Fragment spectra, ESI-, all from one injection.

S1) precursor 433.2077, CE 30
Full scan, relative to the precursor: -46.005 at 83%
medium	87.0086 [C3H3O3-],88.8644,97.0655 [C6H9O-],261.7415,296.3161
tall	59.0139 [C2H3O2-]
Which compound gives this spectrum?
The ion is C20H33O10-. (p = 0.91). Retention 215 s.

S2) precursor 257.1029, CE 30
tall	57.0344 [C3H5O-],80.9308,87.0092 [C3H3O3-],153.0918 [C9H13O2-],155.0712 [C8H11O3-],195.1778,257.1049 [precursor]
Annotation?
The ion is C12H17O6-. (p = 0.99). Retention 216 s.

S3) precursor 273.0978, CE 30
medium	52.0811,57.0347 [C3H5O-],126.9350,212.9366,243.9003
tall	59.0139 [C2H3O2-],87.0089 [C3H3O3-],213.0770 [C10H13O5-],273.0985 [precursor]
Best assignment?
The ion is C12H17O7-. (p = 0.99). Retention 216 s.

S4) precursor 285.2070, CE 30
medium	78.9907,87.0089 [C3H3O3-],267.1989
tall	59.0138 [C2H3O2-],285.2080 [precursor]
Best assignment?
The ion is C16H29O4-. (p = 1.00). Retention 216 s.

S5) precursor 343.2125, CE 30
medium	73.0297 [C3H5O2-],97.8763,215.0327
tall	59.0138 [C2H3O2-]
Which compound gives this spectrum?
The ion is C18H31O6-. (p = 0.94). Retention 217 s.

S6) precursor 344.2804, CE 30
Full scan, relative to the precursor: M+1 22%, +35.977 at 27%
medium	59.0139 [C2H3O2-],86.0250 [C3H4NO2-],99.0453 [C5H7O2-],205.0079
tall	282.2438 [C17H32NO2-]
Best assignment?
The ion is C19H38NO4-. (p = 0.98). Retention 217 s.

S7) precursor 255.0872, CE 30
tall	87.0089 [C3H3O3-],173.0462 [C7H9O5-],255.0877 [precursor]
Best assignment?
The ion is C12H15O6-. (p = 0.97). Retention 218 s.

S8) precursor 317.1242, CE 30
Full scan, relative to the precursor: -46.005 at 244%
medium	57.0347 [C3H5O-],77.0084,78.0441,87.0087 [C3H3O3-],143.0718 [C7H11O3-]
tall	59.0139 [C2H3O2-],99.0453 [C5H7O2-]
Best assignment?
The ion is C14H21O8-. (p = 0.94). Retention 218 s.

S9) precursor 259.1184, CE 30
medium	57.0346 [C3H5O-],83.9176,95.0499 [C6H7O-],99.0452 [C5H7O2-],111.0816 [C7H11O-],113.0613 [C6H9O2-],153.0924 [C9H13O2-]
tall	59.0139 [C2H3O2-],87.0088 [C3H3O3-],259.1191 [precursor]
Annotation?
The ion is C12H19O6-. (p = 1.00). Retention 219 s.

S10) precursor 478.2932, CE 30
short	56.9118,123.1336,180.8751,330.3942
medium	59.0139 [C2H3O2-],61.9883,301.2177 [C20H29O2-]
tall	281.2487 [C18H33O2-]
Identity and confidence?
The ion is C23H45NO7P-. Likely class: Glycerophospholipids. (p = 1.00). Retention 219 s.

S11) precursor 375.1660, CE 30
short	83.0758,113.0612 [C6H9O2-],337.3237
tall	59.0138 [C2H3O2-]
What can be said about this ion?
The ion is C17H27O9-. (p = 0.95). Retention 220 s.

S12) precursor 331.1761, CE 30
short	79.9447,95.0150,245.0069,271.1209
medium	87.0087 [C3H3O3-],331.1754 [precursor]
tall	59.0139 [C2H3O2-]
Best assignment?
The ion is C16H27O7-. (p = 0.98). Retention 220 s.

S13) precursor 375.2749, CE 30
short	85.0297 [C4H5O2-],218.0349
medium	87.0089 [C3H3O3-]
tall	59.0138 [C2H3O2-]
Annotation?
The ion is C20H39O6-. (p = 0.97). Retention 221 s.
Ranked candidates for C19H38O4 [M+HCOO]-: 2,4-dihydroxyheptadecyl acetate, CCCCCCCCCCCCCC(O)CC(O)COC(C)=O (0.18); something else (0.82)

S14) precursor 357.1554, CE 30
medium	113.0609 [C6H9O2-],131.9068,293.7794,300.7993
tall	59.0139 [C2H3O2-],87.0089 [C3H3O3-]
Annotation?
The ion is C17H25O8-. (p = 0.97). Retention 221 s.

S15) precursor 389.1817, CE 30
short	87.0089 [C3H3O3-],99.0453 [C5H7O2-],127.0399 [C6H7O3-],180.8584,232.2491,262.8038,304.8036
tall	59.0138 [C2H3O2-]
What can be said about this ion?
The ion is C18H29O9-. (p = 0.98). Retention 221 s.

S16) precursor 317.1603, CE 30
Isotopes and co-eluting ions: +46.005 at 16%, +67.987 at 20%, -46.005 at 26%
medium	57.0346 [C3H5O-],85.0463,87.0086 [C3H3O3-],113.0609 [C6H9O2-],234.9761,317.1600 [precursor]
tall	59.0139 [C2H3O2-],99.0452 [C5H7O2-]
Best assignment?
The ion is C15H25O7-. (p = 0.92). Retention 221 s.

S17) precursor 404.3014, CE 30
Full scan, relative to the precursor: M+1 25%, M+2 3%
short	268.2645 [C17H34NO-]
medium	86.0246 [C3H4NO2-],312.2546 [C18H34NO3-]
tall	59.0138 [C2H3O2-],282.2438 [C17H32NO2-]
What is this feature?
The ion is C21H42NO6-. Another ion of the same compound would help confirm this. (p = 0.98). Retention 222 s.

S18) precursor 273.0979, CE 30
medium	169.0876 [C9H13O3-]
tall	59.0139 [C2H3O2-],87.0087 [C3H3O3-],213.0771 [C10H13O5-],273.0992 [precursor]
Best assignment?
The ion is C12H17O7-. (p = 0.99). Retention 222 s.

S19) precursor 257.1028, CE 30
medium	73.0291 [C3H5O2-],115.0986
tall	59.0140 [C2H3O2-],87.0086 [C3H3O3-],137.0605 [C8H9O2-],153.0921 [C9H13O2-],257.1035 [precursor]
Best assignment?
The ion is C12H17O6-. (p = 0.98). Retention 222 s.

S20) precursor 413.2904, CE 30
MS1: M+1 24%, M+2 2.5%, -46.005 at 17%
short	53.9286,199.1721,357.3451,398.3261
tall	59.0138 [C2H3O2-]
Best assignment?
The ion is C23H41O6-. (p = 0.94). Retention 222 s.

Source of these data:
Source: Caenorhabditis elegans
Instrument: Thermo Orbitrap ID-X Tribrid
Genotype: wild type
Time: day 1 adult
Material: whole worms (day 1 adults)
Method: negative mode lipidomics, C18
Medium: NGM plates with OP50, 51 mM NaCl
Sample: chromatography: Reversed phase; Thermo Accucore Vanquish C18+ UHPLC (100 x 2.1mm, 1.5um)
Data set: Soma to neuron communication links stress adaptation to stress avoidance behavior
